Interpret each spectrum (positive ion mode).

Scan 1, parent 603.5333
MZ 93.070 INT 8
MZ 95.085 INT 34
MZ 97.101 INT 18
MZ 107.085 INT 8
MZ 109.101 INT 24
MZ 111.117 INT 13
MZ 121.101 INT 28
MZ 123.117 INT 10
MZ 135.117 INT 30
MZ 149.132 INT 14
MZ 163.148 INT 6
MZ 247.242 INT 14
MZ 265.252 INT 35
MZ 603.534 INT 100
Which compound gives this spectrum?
Ion C39H71O4+, likely [M+H-H2O]+ of C39H72O5; structure open. Class: Glycerolipids. RT = 16.9 min.
Peak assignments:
  m/z 93.070 C7H9+
  m/z 95.085 C7H11+
  m/z 97.101 C7H13+
  m/z 107.085 C8H11+
  m/z 109.101 C8H13+
  m/z 111.117 C8H15+
  m/z 121.101 C9H13+
  m/z 123.117 C9H15+
  m/z 135.117 C10H15+
  m/z 149.132 C11H17+
  m/z 163.148 C12H19+
  m/z 247.242 C18H31+
  m/z 265.252 C18H33O+
  m/z 603.534 C39H71O4+ precursor

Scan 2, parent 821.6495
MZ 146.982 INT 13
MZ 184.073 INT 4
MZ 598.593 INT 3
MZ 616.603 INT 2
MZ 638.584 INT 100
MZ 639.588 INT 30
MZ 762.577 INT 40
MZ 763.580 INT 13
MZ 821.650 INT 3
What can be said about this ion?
Ion C46H91N2NaO6P+, likely [M+Na]+ of C46H91N2O6P; structure open. Class: Sphingolipids. RT = 22.6 min.
Peak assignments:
  m/z 146.982 C2H5NaO4P+
  m/z 762.577 C43H82NNaO6P+
  m/z 821.650 C46H91N2NaO6P+ precursor

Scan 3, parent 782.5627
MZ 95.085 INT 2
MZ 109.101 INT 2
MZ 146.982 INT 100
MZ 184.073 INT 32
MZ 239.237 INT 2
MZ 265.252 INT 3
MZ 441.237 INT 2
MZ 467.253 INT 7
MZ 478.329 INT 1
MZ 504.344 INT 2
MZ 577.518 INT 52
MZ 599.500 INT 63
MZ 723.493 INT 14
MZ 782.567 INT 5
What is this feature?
[M+Na]+ of PC 34:1, C42H82NO8P. RT = 20.6 min.
Peak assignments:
  m/z 146.982 C2H5NaO4P+
  m/z 467.253 C23H41NaO6P+
  m/z 577.518 C37H69O4+
  m/z 723.493 C39H73NaO8P+
  m/z 782.567 C42H82NNaO8P+ precursor

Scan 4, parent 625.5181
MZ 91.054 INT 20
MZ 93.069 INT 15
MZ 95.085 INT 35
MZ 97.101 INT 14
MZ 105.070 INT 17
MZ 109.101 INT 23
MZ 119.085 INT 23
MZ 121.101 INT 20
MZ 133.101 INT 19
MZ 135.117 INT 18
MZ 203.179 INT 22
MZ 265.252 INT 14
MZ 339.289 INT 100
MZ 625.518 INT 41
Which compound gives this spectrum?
Ion C41H69O4+, likely [M+H-H2O]+ of C41H70O5; structure open. Class: Glycerolipids. RT = 15.5 min.
Peak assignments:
  m/z 91.054 C7H7+
  m/z 93.069 C7H9+
  m/z 95.085 C7H11+
  m/z 97.101 C7H13+
  m/z 105.070 C8H9+
  m/z 109.101 C8H13+
  m/z 119.085 C9H11+
  m/z 121.101 C9H13+
  m/z 133.101 C10H13+
  m/z 135.117 C10H15+
  m/z 203.179 C15H23+
  m/z 265.252 C18H33O+
  m/z 339.289 C21H39O3+
  m/z 625.518 C41H69O4+ precursor

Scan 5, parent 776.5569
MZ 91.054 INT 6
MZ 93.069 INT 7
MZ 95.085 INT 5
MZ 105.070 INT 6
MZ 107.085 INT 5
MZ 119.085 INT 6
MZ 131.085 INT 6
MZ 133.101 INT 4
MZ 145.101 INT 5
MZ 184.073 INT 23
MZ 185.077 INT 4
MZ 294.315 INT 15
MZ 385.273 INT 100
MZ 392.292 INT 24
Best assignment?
Composition C45H79NO7P+; not identified further. Class: Glycerophospholipids. RT = 21.6 min.
Peak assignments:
  m/z 91.054 C7H7+
  m/z 93.069 C7H9+
  m/z 95.085 C7H11+
  m/z 105.070 C8H9+
  m/z 107.085 C8H11+
  m/z 119.085 C9H11+
  m/z 131.085 C10H11+
  m/z 133.101 C10H13+
  m/z 145.101 C11H13+
  m/z 184.073 C5H15NO4P+
  m/z 294.315 C20H40N+
  m/z 385.273 C25H37O3+
  m/z 392.292 C20H43NO4P+

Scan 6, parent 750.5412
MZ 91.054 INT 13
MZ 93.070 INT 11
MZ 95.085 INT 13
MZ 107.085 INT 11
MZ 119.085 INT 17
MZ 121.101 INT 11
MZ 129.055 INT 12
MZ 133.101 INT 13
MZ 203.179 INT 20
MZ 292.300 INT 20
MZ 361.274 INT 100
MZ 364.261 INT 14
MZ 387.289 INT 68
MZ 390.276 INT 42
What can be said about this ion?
Composition C43H77NO7P+; not identified further. Class: Glycerophospholipids. RT = 20.4 min.
Peak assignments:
  m/z 91.054 C7H7+
  m/z 93.070 C7H9+
  m/z 95.085 C7H11+
  m/z 107.085 C8H11+
  m/z 119.085 C9H11+
  m/z 121.101 C9H13+
  m/z 129.055 C6H9O3+
  m/z 133.101 C10H13+
  m/z 203.179 C15H23+
  m/z 292.300 C20H38N+
  m/z 361.274 C23H37O3+
  m/z 364.261 C18H39NO4P+
  m/z 387.289 C25H39O3+
  m/z 390.276 C20H41NO4P+

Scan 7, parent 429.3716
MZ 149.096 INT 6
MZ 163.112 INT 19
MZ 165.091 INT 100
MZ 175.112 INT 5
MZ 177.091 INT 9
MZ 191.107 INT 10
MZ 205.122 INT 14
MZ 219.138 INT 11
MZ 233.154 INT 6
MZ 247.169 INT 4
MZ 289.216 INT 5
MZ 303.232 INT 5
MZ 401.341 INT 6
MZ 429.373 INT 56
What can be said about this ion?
Composition C29H49O2+; not identified further. Class: Prenol lipids. RT = 16.0 min.
Peak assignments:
  m/z 149.096 C10H13O+
  m/z 163.112 C11H15O+
  m/z 165.091 C10H13O2+
  m/z 175.112 C12H15O+
  m/z 177.091 C11H13O2+
  m/z 191.107 C12H15O2+
  m/z 205.122 C13H17O2+
  m/z 219.138 C14H19O2+
  m/z 233.154 C15H21O2+
  m/z 247.169 C16H23O2+
  m/z 289.216 C19H29O2+
  m/z 303.232 C20H31O2+
  m/z 401.341 C27H45O2+
  m/z 429.373 C29H49O2+ precursor

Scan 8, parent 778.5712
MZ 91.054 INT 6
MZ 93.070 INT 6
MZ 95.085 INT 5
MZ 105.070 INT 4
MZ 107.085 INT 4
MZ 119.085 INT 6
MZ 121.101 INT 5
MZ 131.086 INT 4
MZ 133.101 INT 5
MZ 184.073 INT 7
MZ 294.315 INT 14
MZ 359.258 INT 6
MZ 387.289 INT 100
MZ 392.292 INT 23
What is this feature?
Composition C45H81NO7P+; not identified further. Class: Glycerophospholipids. RT = 22.5 min.
Peak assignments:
  m/z 91.054 C7H7+
  m/z 93.070 C7H9+
  m/z 95.085 C7H11+
  m/z 105.070 C8H9+
  m/z 107.085 C8H11+
  m/z 119.085 C9H11+
  m/z 121.101 C9H13+
  m/z 131.086 C10H11+
  m/z 133.101 C10H13+
  m/z 184.073 C5H15NO4P+
  m/z 294.315 C20H40N+
  m/z 359.258 C23H35O3+
  m/z 387.289 C25H39O3+

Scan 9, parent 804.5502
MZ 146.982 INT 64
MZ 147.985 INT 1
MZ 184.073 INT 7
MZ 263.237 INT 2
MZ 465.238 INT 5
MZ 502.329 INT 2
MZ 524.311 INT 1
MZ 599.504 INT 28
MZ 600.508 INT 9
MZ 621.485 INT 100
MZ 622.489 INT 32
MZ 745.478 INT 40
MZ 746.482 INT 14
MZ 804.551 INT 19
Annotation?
Ion C44H80NNaO8P+, likely [M+Na]+ of C44H80NO8P; structure open. RT = 17.6 min.
Peak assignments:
  m/z 146.982 C2H5NaO4P+
  m/z 599.504 C39H67O4+
  m/z 745.478 C41H71NaO8P+
  m/z 804.551 C44H80NNaO8P+ precursor

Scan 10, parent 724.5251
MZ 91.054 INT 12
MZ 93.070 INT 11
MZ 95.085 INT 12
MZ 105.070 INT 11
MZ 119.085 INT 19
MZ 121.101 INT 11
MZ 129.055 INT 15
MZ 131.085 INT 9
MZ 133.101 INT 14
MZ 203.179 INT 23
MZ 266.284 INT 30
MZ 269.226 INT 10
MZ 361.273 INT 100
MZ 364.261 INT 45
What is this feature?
Composition C41H75NO7P+; not identified further. Class: Glycerophospholipids. RT = 20.2 min.
Peak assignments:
  m/z 91.054 C7H7+
  m/z 93.070 C7H9+
  m/z 95.085 C7H11+
  m/z 105.070 C8H9+
  m/z 119.085 C9H11+
  m/z 121.101 C9H13+
  m/z 129.055 C6H9O3+
  m/z 131.085 C10H11+
  m/z 133.101 C10H13+
  m/z 203.179 C15H23+
  m/z 266.284 C18H36N+
  m/z 269.226 C20H29+
  m/z 361.273 C23H37O3+
  m/z 364.261 C18H39NO4P+

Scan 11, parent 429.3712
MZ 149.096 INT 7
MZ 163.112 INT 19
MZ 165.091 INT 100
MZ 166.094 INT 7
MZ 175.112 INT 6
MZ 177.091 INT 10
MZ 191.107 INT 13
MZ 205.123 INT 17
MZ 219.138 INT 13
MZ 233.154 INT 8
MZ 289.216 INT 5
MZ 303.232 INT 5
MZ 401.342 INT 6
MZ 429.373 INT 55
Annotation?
Composition C29H49O2+; not identified further. Class: Prenol lipids. RT = 15.9 min.
Peak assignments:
  m/z 149.096 C10H13O+
  m/z 163.112 C11H15O+
  m/z 165.091 C10H13O2+
  m/z 175.112 C12H15O+
  m/z 177.091 C11H13O2+
  m/z 191.107 C12H15O2+
  m/z 205.123 C13H17O2+
  m/z 219.138 C14H19O2+
  m/z 233.154 C15H21O2+
  m/z 289.216 C19H29O2+
  m/z 303.232 C20H31O2+
  m/z 401.342 C27H45O2+
  m/z 429.373 C29H49O2+ precursor

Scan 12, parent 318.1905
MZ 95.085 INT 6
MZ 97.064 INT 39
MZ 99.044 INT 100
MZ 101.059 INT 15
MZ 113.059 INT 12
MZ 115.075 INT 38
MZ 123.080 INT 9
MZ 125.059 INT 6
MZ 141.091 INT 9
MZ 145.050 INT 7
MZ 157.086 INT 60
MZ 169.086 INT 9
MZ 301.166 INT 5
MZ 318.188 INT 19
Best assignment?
Composition C15H28NO6+; not identified further. RT = 14.9 min.
Peak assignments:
  m/z 95.085 C7H11+
  m/z 97.064 C6H9O+
  m/z 99.044 C5H7O2+
  m/z 101.059 C5H9O2+
  m/z 113.059 C6H9O2+
  m/z 115.075 C6H11O2+
  m/z 123.080 C8H11O+
  m/z 125.059 C7H9O2+
  m/z 141.091 C8H13O2+
  m/z 145.050 C6H9O4+
  m/z 157.086 C8H13O3+
  m/z 169.086 C9H13O3+
  m/z 318.188 C15H28NO6+ precursor

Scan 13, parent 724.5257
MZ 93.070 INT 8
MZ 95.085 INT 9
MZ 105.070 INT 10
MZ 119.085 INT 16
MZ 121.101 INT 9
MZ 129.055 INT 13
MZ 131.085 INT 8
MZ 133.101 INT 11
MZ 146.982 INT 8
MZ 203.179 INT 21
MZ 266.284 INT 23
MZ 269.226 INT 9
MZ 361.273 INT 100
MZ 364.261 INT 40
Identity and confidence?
Composition C41H75NO7P+; not identified further. RT = 20.3 min.
Peak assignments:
  m/z 93.070 C7H9+
  m/z 95.085 C7H11+
  m/z 105.070 C8H9+
  m/z 119.085 C9H11+
  m/z 121.101 C9H13+
  m/z 129.055 C6H9O3+
  m/z 131.085 C10H11+
  m/z 133.101 C10H13+
  m/z 203.179 C15H23+
  m/z 266.284 C18H36N+
  m/z 269.226 C20H29+
  m/z 361.273 C23H37O3+
  m/z 364.261 C18H39NO4P+

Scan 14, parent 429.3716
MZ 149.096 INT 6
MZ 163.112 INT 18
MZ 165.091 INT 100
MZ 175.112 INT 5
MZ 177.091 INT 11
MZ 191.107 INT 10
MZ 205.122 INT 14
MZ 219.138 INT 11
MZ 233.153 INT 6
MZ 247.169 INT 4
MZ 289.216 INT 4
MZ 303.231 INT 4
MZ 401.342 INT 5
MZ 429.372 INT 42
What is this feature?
Composition C29H49O2+; not identified further. Class: Prenol lipids. RT = 16.2 min.
Peak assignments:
  m/z 149.096 C10H13O+
  m/z 163.112 C11H15O+
  m/z 165.091 C10H13O2+
  m/z 175.112 C12H15O+
  m/z 177.091 C11H13O2+
  m/z 191.107 C12H15O2+
  m/z 205.122 C13H17O2+
  m/z 219.138 C14H19O2+
  m/z 233.153 C15H21O2+
  m/z 247.169 C16H23O2+
  m/z 289.216 C19H29O2+
  m/z 303.231 C20H31O2+
  m/z 401.342 C27H45O2+
  m/z 429.372 C29H49O2+ precursor

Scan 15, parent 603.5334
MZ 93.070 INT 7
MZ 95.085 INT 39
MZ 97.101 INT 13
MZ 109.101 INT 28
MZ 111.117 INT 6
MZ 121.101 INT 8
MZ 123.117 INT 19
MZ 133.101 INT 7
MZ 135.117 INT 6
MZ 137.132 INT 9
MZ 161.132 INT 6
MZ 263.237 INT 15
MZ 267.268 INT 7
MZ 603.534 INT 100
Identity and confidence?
Ion C39H71O4+, likely [M+H-H2O]+ of C39H72O5; structure open. Class: Glycerolipids. RT = 17.3 min.
Peak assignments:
  m/z 93.070 C7H9+
  m/z 95.085 C7H11+
  m/z 97.101 C7H13+
  m/z 109.101 C8H13+
  m/z 111.117 C8H15+
  m/z 121.101 C9H13+
  m/z 123.117 C9H15+
  m/z 133.101 C10H13+
  m/z 135.117 C10H15+
  m/z 137.132 C10H17+
  m/z 161.132 C12H17+
  m/z 263.237 C18H31O+
  m/z 267.268 C18H35O+
  m/z 603.534 C39H71O4+ precursor

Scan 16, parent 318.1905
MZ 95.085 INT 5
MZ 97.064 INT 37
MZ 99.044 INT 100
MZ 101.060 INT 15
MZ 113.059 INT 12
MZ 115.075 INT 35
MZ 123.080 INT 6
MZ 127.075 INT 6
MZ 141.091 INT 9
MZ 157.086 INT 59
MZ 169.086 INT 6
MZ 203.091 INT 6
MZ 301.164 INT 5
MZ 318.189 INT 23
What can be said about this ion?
Composition C15H28NO6+; not identified further. RT = 15.6 min.
Peak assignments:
  m/z 95.085 C7H11+
  m/z 97.064 C6H9O+
  m/z 99.044 C5H7O2+
  m/z 101.060 C5H9O2+
  m/z 113.059 C6H9O2+
  m/z 115.075 C6H11O2+
  m/z 123.080 C8H11O+
  m/z 127.075 C7H11O2+
  m/z 141.091 C8H13O2+
  m/z 157.086 C8H13O3+
  m/z 169.086 C9H13O3+
  m/z 203.091 C9H15O5+
  m/z 301.164 C15H25O6+
  m/z 318.189 C15H28NO6+ precursor

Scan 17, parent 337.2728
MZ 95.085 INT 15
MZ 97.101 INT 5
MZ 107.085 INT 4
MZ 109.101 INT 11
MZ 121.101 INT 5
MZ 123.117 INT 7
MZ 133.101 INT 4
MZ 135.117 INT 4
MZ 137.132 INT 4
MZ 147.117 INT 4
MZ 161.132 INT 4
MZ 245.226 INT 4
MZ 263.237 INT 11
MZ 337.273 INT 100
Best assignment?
Composition C21H37O3+; not identified further. RT = 22.5 min.
Peak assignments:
  m/z 95.085 C7H11+
  m/z 97.101 C7H13+
  m/z 107.085 C8H11+
  m/z 109.101 C8H13+
  m/z 121.101 C9H13+
  m/z 123.117 C9H15+
  m/z 133.101 C10H13+
  m/z 135.117 C10H15+
  m/z 137.132 C10H17+
  m/z 147.117 C11H15+
  m/z 161.132 C12H17+
  m/z 245.226 C18H29+
  m/z 263.237 C18H31O+
  m/z 337.273 C21H37O3+ precursor

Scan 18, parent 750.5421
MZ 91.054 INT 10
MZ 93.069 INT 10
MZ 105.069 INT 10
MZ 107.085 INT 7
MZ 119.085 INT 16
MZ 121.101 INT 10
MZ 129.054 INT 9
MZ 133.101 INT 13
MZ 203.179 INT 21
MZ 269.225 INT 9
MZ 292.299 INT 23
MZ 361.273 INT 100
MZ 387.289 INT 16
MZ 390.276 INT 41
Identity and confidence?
Composition C43H77NO7P+; not identified further. Class: Glycerophospholipids. RT = 20.5 min.
Peak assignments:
  m/z 91.054 C7H7+
  m/z 93.069 C7H9+
  m/z 105.069 C8H9+
  m/z 107.085 C8H11+
  m/z 119.085 C9H11+
  m/z 121.101 C9H13+
  m/z 129.054 C6H9O3+
  m/z 133.101 C10H13+
  m/z 203.179 C15H23+
  m/z 269.225 C20H29+
  m/z 292.299 C20H38N+
  m/z 361.273 C23H37O3+
  m/z 387.289 C25H39O3+
  m/z 390.276 C20H41NO4P+

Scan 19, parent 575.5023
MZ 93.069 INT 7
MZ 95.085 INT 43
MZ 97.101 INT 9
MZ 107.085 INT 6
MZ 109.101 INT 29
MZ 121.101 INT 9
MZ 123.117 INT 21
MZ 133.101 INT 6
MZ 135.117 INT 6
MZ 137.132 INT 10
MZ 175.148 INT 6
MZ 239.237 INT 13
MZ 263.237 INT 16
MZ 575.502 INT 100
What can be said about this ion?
Composition C37H67O4+; not identified further. Class: Glycerolipids. RT = 15.1 min.
Peak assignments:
  m/z 93.069 C7H9+
  m/z 95.085 C7H11+
  m/z 97.101 C7H13+
  m/z 107.085 C8H11+
  m/z 109.101 C8H13+
  m/z 121.101 C9H13+
  m/z 123.117 C9H15+
  m/z 133.101 C10H13+
  m/z 135.117 C10H15+
  m/z 137.132 C10H17+
  m/z 175.148 C13H19+
  m/z 239.237 C16H31O+
  m/z 263.237 C18H31O+
  m/z 575.502 C37H67O4+ precursor

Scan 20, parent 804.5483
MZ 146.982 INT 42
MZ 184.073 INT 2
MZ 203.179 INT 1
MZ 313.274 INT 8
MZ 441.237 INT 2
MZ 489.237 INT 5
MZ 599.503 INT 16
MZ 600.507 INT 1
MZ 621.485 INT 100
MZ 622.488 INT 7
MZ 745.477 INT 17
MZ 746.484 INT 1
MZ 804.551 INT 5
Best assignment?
Ion C44H80NNaO8P+, likely [M+Na]+ of C44H80NO8P; structure open. Class: Glycerophospholipids. RT = 18.7 min.
Peak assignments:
  m/z 146.982 C2H5NaO4P+
  m/z 313.274 C19H37O3+
  m/z 489.237 C25H39NaO6P+
  m/z 599.503 C39H67O4+
  m/z 745.477 C41H71NaO8P+
  m/z 804.551 C44H80NNaO8P+ precursor

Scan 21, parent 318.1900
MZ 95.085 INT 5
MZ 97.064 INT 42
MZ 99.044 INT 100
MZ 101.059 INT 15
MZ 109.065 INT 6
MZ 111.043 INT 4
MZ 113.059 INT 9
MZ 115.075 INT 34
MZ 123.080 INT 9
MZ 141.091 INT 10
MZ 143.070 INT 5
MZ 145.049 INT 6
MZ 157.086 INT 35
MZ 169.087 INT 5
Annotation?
Ion C15H28NO6+, likely [M+NH4]+ of C15H24O6; structure open. RT = 14.4 min.
Peak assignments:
  m/z 95.085 C7H11+
  m/z 97.064 C6H9O+
  m/z 99.044 C5H7O2+
  m/z 101.059 C5H9O2+
  m/z 109.065 C7H9O+
  m/z 111.043 C6H7O2+
  m/z 113.059 C6H9O2+
  m/z 115.075 C6H11O2+
  m/z 123.080 C8H11O+
  m/z 141.091 C8H13O2+
  m/z 143.070 C7H11O3+
  m/z 145.049 C6H9O4+
  m/z 157.086 C8H13O3+

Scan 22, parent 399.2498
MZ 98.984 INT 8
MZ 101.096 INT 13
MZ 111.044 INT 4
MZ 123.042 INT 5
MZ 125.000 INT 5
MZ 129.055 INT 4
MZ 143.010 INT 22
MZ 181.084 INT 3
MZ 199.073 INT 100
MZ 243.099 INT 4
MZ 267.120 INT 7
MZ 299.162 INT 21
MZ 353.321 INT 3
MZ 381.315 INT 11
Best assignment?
C18H39O7P, [M+H]+: Tri(butoxyethyl)phosphate or an isomer (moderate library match). CCCCOCCOP(=O)(OCCOCCCC)OCCOCCCC. Compound class: Organic acids and derivatives > Organic phosphoric acids and derivatives. RT = 14.4 min.
Peak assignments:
  m/z 98.984 H4O4P+
  m/z 101.096 C6H13O+
  m/z 125.000 C2H6O4P+
  m/z 143.010 C2H8O5P+
  m/z 199.073 C6H16O5P+
  m/z 243.099 C8H20O6P+
  m/z 299.162 C12H28O6P+

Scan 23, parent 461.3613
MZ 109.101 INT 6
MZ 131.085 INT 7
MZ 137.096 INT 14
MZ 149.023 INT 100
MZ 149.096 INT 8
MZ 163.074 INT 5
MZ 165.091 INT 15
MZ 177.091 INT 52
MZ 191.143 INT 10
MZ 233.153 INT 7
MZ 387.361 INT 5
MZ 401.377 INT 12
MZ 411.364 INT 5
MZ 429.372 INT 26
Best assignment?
Tentative composition C29H49O4+. Class: Benzene and substituted derivatives. RT = 16.3 min.
Peak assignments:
  m/z 109.101 C8H13+
  m/z 131.085 C10H11+
  m/z 137.096 C9H13O+
  m/z 149.023 C8H5O3+
  m/z 149.096 C10H13O+
  m/z 163.074 C10H11O2+
  m/z 165.091 C10H13O2+
  m/z 177.091 C11H13O2+
  m/z 191.143 C13H19O+
  m/z 233.153 C15H21O2+
  m/z 387.361 C27H47O+

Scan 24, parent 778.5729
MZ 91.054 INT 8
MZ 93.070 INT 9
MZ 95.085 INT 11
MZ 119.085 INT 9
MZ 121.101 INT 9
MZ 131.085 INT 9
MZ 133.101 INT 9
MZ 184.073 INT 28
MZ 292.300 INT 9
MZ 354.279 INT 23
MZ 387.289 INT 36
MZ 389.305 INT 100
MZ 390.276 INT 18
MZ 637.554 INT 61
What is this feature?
Composition C45H81NO7P+; not identified further. Class: Glycerophospholipids. RT = 21.8 min.
Peak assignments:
  m/z 91.054 C7H7+
  m/z 93.070 C7H9+
  m/z 95.085 C7H11+
  m/z 119.085 C9H11+
  m/z 121.101 C9H13+
  m/z 131.085 C10H11+
  m/z 133.101 C10H13+
  m/z 184.073 C5H15NO4P+
  m/z 292.300 C20H38N+
  m/z 354.279 C24H36NO+
  m/z 387.289 C25H39O3+
  m/z 389.305 C25H41O3+
  m/z 390.276 C20H41NO4P+
  m/z 637.554 C43H73O3+

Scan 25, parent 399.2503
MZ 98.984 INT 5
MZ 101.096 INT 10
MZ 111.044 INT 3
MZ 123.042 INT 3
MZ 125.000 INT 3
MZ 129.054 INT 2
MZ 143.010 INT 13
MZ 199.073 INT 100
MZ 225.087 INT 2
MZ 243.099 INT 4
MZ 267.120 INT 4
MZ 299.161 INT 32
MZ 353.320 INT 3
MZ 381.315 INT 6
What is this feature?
Formula C18H39O7P, ion [M+H]+. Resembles Tri(butoxyethyl)phosphate (CCCCOCCOP(=O)(OCCOCCCC)OCCOCCCC) but not peak for peak; possibly an isomer. Belongs to Organic acids and derivatives > Organic phosphoric acids and derivatives. RT = 15.8 min.
Peak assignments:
  m/z 98.984 H4O4P+
  m/z 101.096 C6H13O+
  m/z 125.000 C2H6O4P+
  m/z 143.010 C2H8O5P+
  m/z 199.073 C6H16O5P+
  m/z 225.087 C8H18O5P+
  m/z 243.099 C8H20O6P+
  m/z 299.161 C12H28O6P+

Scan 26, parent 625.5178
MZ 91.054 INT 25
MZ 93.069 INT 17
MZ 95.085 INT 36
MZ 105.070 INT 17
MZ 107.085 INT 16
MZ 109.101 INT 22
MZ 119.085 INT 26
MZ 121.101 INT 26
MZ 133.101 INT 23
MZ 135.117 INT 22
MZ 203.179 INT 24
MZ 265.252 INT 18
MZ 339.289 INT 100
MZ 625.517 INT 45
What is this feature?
Ion C41H69O4+, likely [M+H-H2O]+ of C41H70O5; structure open. Class: Glycerolipids. RT = 15.3 min.
Peak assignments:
  m/z 91.054 C7H7+
  m/z 93.069 C7H9+
  m/z 95.085 C7H11+
  m/z 105.070 C8H9+
  m/z 107.085 C8H11+
  m/z 109.101 C8H13+
  m/z 119.085 C9H11+
  m/z 121.101 C9H13+
  m/z 133.101 C10H13+
  m/z 135.117 C10H15+
  m/z 203.179 C15H23+
  m/z 265.252 C18H33O+
  m/z 339.289 C21H39O3+
  m/z 625.517 C41H69O4+ precursor

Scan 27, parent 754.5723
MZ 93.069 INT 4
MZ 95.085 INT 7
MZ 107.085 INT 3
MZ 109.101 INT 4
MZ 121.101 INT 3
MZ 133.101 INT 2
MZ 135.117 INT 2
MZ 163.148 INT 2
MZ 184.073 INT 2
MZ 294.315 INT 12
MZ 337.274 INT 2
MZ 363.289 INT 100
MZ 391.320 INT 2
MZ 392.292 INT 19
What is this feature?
Composition C43H81NO7P+; not identified further. Class: Glycerophospholipids. RT = 22.5 min.
Peak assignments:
  m/z 95.085 C7H11+
  m/z 109.101 C8H13+
  m/z 294.315 C20H40N+
  m/z 363.289 C23H39O3+
  m/z 392.292 C20H43NO4P+

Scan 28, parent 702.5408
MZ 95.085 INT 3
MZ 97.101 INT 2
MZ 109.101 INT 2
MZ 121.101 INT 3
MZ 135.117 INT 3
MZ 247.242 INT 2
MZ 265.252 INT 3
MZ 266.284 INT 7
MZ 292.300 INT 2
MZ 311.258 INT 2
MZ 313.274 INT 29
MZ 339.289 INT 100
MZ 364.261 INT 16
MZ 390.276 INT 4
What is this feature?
Ion C39H77NO7P+, likely [M+H]+ of C39H76NO7P; structure open. Class: Glycerophospholipids. RT = 21.8 min.
Peak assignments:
  m/z 266.284 C18H36N+
  m/z 313.274 C19H37O3+
  m/z 339.289 C21H39O3+
  m/z 364.261 C18H39NO4P+
  m/z 390.276 C20H41NO4P+

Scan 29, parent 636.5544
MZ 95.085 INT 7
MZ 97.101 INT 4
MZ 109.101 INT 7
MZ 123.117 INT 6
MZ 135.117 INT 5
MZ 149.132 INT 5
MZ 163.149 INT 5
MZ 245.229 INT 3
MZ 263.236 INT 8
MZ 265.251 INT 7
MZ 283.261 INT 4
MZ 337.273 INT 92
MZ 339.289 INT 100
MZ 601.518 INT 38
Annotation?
Lipid: DG 18:1_18:2 (C39H70O5, [M+NH4]+). Double-bond positions are not determined. RT = 22.5 min.
Peak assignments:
  m/z 95.085 C7H11+
  m/z 97.101 C7H13+
  m/z 109.101 C8H13+
  m/z 123.117 C9H15+
  m/z 135.117 C10H15+
  m/z 149.132 C11H17+
  m/z 163.149 C12H19+
  m/z 263.236 C18H31O+
  m/z 265.251 C18H33O+
  m/z 337.273 C21H37O3+
  m/z 339.289 C21H39O3+
  m/z 601.518 C39H69O4+

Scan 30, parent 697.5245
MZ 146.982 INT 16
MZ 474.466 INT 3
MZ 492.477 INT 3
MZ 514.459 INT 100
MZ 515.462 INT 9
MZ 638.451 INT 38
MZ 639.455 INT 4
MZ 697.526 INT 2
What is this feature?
[M+Na]+ of SM 32:1;O2, C37H75N2O6P. RT = 16.0 min.
Peak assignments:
  m/z 146.982 C2H5NaO4P+
  m/z 638.451 C34H66NNaO6P+
  m/z 697.526 C37H75N2NaO6P+ precursor

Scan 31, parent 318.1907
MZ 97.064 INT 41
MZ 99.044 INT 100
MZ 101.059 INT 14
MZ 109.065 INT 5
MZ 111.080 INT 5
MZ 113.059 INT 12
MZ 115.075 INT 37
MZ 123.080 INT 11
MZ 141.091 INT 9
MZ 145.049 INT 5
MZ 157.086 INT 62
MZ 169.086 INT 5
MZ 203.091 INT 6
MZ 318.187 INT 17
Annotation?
Composition C15H28NO6+; not identified further. RT = 15.4 min.
Peak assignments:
  m/z 97.064 C6H9O+
  m/z 99.044 C5H7O2+
  m/z 101.059 C5H9O2+
  m/z 109.065 C7H9O+
  m/z 111.080 C7H11O+
  m/z 113.059 C6H9O2+
  m/z 115.075 C6H11O2+
  m/z 123.080 C8H11O+
  m/z 141.091 C8H13O2+
  m/z 145.049 C6H9O4+
  m/z 157.086 C8H13O3+
  m/z 169.086 C9H13O3+
  m/z 203.091 C9H15O5+
  m/z 318.187 C15H28NO6+ precursor

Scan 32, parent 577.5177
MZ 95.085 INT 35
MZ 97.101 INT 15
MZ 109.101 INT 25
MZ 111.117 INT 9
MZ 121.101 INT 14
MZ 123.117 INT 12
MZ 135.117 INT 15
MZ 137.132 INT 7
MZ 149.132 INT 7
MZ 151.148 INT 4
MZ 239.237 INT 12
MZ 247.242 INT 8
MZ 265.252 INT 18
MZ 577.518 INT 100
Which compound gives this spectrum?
Composition C37H69O4+; not identified further. Class: Glycerolipids. RT = 16.6 min.
Peak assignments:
  m/z 95.085 C7H11+
  m/z 97.101 C7H13+
  m/z 109.101 C8H13+
  m/z 111.117 C8H15+
  m/z 121.101 C9H13+
  m/z 123.117 C9H15+
  m/z 135.117 C10H15+
  m/z 137.132 C10H17+
  m/z 149.132 C11H17+
  m/z 151.148 C11H19+
  m/z 239.237 C16H31O+
  m/z 247.242 C18H31+
  m/z 265.252 C18H33O+
  m/z 577.518 C37H69O4+ precursor

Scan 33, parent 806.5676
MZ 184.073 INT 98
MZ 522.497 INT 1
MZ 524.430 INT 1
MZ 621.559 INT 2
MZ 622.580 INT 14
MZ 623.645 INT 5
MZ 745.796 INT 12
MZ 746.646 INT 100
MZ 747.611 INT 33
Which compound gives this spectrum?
Lipid: PC 38:6 (C46H80NO8P, [M+H]+). Sum composition; the individual chains are not resolved. RT = 17.6 min.
Peak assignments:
  m/z 184.073 C5H15NO4P+

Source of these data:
Acquired on: LTQ Velos ETD
Run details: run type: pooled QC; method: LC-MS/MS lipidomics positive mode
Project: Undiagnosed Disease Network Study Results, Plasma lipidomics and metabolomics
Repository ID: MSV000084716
